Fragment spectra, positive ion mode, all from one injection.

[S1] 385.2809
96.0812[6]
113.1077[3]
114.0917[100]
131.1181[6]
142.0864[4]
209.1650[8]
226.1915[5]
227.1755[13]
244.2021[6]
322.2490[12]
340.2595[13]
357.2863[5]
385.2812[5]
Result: Ion C19H37N4O4+, likely [M+H]+ of C19H36N4O4; structure open. Class: Carboxylic acids and derivatives. Estimated probability 0.86. Eluted at 3.0 min.
Ranked candidates for C19H36N4O4 [M+H]+: 13% NC(=O)CCCCCNC(=O)CCCCCNC(=O)CCCCCNC=O (in silico) | 87% something else
Peak assignments: m/z 385.2812 C19H37N4O4+ (precursor) | m/z 357.2863 C18H37N4O3+ | m/z 244.2021 C12H26N3O2+ | m/z 227.1755 C12H23N2O2+ | m/z 226.1915 C12H24N3O+ | m/z 209.1650 C12H21N2O+ | m/z 131.1181 C6H15N2O+ | m/z 114.0917 C6H12NO+ | m/z 96.0812 C6H10N+

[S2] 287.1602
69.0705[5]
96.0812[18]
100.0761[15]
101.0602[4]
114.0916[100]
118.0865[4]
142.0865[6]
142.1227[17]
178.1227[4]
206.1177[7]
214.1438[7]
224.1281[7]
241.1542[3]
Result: Ion formula C13H23N2O5+; adduct and structure open. Estimated probability 0.99. Eluted at 3.1 min.
Peak assignments: m/z 224.1281 C12H18NO3+ | m/z 214.1438 C11H20NO3+ | m/z 206.1177 C12H16NO2+ | m/z 142.1227 C8H16NO+ | m/z 142.0865 C7H12NO2+ | m/z 118.0865 C5H12NO2+ | m/z 114.0916 C6H12NO+ | m/z 100.0761 C5H10NO+ | m/z 96.0812 C6H10N+ | m/z 69.0705 C5H9+

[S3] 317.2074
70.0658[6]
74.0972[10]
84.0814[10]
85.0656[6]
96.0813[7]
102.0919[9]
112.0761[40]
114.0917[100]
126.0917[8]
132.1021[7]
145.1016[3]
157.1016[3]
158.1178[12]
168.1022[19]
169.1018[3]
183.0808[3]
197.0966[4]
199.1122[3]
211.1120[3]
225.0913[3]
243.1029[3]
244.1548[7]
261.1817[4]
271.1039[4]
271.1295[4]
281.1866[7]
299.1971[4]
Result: Ion C15H29N2O5+, likely [M+H]+ of C15H28N2O5; structure open. Estimated probability 0.77. Eluted at 3.1 min.
Peak assignments: m/z 299.1971 C15H27N2O4+ | m/z 281.1866 C15H25N2O3+ | m/z 244.1548 C12H22NO4+ | m/z 168.1022 C9H14NO2+ | m/z 158.1178 C8H16NO2+ | m/z 132.1021 C6H14NO2+ | m/z 126.0917 C7H12NO+ | m/z 114.0917 C6H12NO+ | m/z 112.0761 C6H10NO+ | m/z 102.0919 C5H12NO+ | m/z 96.0813 C6H10N+ | m/z 85.0656 C5H9O+ | m/z 84.0814 C5H10N+ | m/z 74.0972 C4H12N+ | m/z 70.0658 C4H8N+

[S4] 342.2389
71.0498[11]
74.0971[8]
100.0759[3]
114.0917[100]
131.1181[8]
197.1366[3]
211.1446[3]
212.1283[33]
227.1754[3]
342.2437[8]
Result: Ion C17H32N3O4+, likely [M+H]+ of C17H31N3O4; structure open. Estimated probability 0.98. Eluted at 3.2 min.
Peak assignments: m/z 342.2437 C17H32N3O4+ (precursor) | m/z 212.1283 C11H18NO3+ | m/z 131.1181 C6H15N2O+ | m/z 114.0917 C6H12NO+ | m/z 74.0971 C4H12N+ | m/z 71.0498 C4H7O+

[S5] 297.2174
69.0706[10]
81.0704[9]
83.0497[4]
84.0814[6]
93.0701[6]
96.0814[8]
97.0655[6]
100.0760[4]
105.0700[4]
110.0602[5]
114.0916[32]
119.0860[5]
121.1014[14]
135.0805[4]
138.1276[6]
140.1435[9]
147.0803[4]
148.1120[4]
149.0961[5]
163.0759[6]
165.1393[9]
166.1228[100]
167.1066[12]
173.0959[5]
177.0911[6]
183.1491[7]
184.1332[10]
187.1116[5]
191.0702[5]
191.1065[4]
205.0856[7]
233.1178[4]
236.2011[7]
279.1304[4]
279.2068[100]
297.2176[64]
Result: Ion formula C16H29N2O3+; adduct and structure open. Estimated probability 0.92. Eluted at 3.2 min.
Peak assignments: m/z 297.2176 C16H29N2O3+ (precursor) | m/z 279.2068 C16H27N2O2+ | m/z 236.2011 C15H26NO+ | m/z 187.1116 C13H15O+ | m/z 184.1332 C10H18NO2+ | m/z 183.1491 C10H19N2O+ | m/z 167.1066 C10H15O2+ | m/z 166.1228 C10H16NO+ | m/z 165.1393 C10H17N2+ | m/z 163.0759 C10H11O2+ | m/z 149.0961 C10H13O+ | m/z 148.1120 C10H14N+ | m/z 147.0803 C10H11O+ | m/z 140.1435 C9H18N+ | m/z 138.1276 C9H16N+ | m/z 135.0805 C9H11O+ | m/z 121.1014 C9H13+ | m/z 119.0860 C9H11+ | m/z 114.0916 C6H12NO+ | m/z 110.0602 C6H8NO+ | m/z 100.0760 C5H10NO+ | m/z 97.0655 C6H9O+ | m/z 96.0814 C6H10N+ | m/z 93.0701 C7H9+ | m/z 84.0814 C5H10N+ | m/z 83.0497 C5H7O+ | m/z 81.0704 C6H9+ | m/z 69.0706 C5H9+

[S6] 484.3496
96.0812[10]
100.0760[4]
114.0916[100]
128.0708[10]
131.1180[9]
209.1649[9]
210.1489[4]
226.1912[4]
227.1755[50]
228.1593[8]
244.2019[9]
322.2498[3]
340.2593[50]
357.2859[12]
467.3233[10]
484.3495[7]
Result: Ion C24H46N5O5+, likely [M+H]+ of C24H45N5O5; structure open. Estimated probability 0.93. Eluted at 3.2 min.
Ranked candidates for C24H45N5O5 [M+H]+: 19% NC(=O)CCCCCNC(=O)CCCCCNC(=O)CCCCCNC(=O)CCCCC(N)=O (in silico) | 81% something else
Peak assignments: m/z 484.3495 C24H46N5O5+ (precursor) | m/z 467.3233 C24H43N4O5+ | m/z 244.2019 C12H26N3O2+ | m/z 227.1755 C12H23N2O2+ | m/z 226.1912 C12H24N3O+ | m/z 209.1649 C12H21N2O+ | m/z 131.1180 C6H15N2O+ | m/z 128.0708 C6H10NO2+ | m/z 114.0916 C6H12NO+ | m/z 100.0760 C5H10NO+ | m/z 96.0812 C6H10N+

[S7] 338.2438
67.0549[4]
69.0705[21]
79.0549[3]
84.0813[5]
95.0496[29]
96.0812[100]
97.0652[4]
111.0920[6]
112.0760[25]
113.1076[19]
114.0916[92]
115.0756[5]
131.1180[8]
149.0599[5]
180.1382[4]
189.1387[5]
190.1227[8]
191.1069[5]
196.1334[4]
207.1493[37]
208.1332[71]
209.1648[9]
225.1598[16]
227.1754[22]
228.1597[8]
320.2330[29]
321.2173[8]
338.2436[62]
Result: Ion formula C18H32N3O3+; adduct and structure open. Estimated probability 1.00. Eluted at 3.2 min.
Peak assignments: m/z 338.2436 C18H32N3O3+ (precursor) | m/z 228.1597 C12H22NO3+ | m/z 227.1754 C12H23N2O2+ | m/z 225.1598 C12H21N2O2+ | m/z 209.1648 C12H21N2O+ | m/z 208.1332 C12H18NO2+ | m/z 207.1493 C12H19N2O+ | m/z 191.1069 C12H15O2+ | m/z 190.1227 C12H16NO+ | m/z 189.1387 C12H17N2+ | m/z 180.1382 C11H18NO+ | m/z 149.0599 C9H9O2+ | m/z 131.1180 C6H15N2O+ | m/z 115.0756 C6H11O2+ | m/z 114.0916 C6H12NO+ | m/z 113.1076 C6H13N2+ | m/z 112.0760 C6H10NO+ | m/z 111.0920 C6H11N2+ | m/z 97.0652 C6H9O+ | m/z 96.0812 C6H10N+ | m/z 95.0496 C6H7O+ | m/z 84.0813 C5H10N+ | m/z 69.0705 C5H9+

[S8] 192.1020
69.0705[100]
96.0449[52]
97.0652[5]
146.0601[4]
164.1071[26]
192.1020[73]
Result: Ion formula C11H14NO2+; adduct and structure open. Estimated probability 0.99. Eluted at 3.2 min.
Peak assignments: m/z 192.1020 C11H14NO2+ (precursor) | m/z 164.1071 C10H14NO+ | m/z 97.0652 C6H9O+ | m/z 96.0449 C5H6NO+ | m/z 69.0705 C5H9+

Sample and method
Source given for the study: environmental samples
Instrument: Q Exactive HF
Preparation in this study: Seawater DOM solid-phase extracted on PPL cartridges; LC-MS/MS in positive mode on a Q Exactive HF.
Sample metadata: extract: PPL solid-phase extraction; material: seawater dissolved organic matter; setting: incubation experiment E1; method: LC-MS/MS positive mode, Q Exactive HF
Data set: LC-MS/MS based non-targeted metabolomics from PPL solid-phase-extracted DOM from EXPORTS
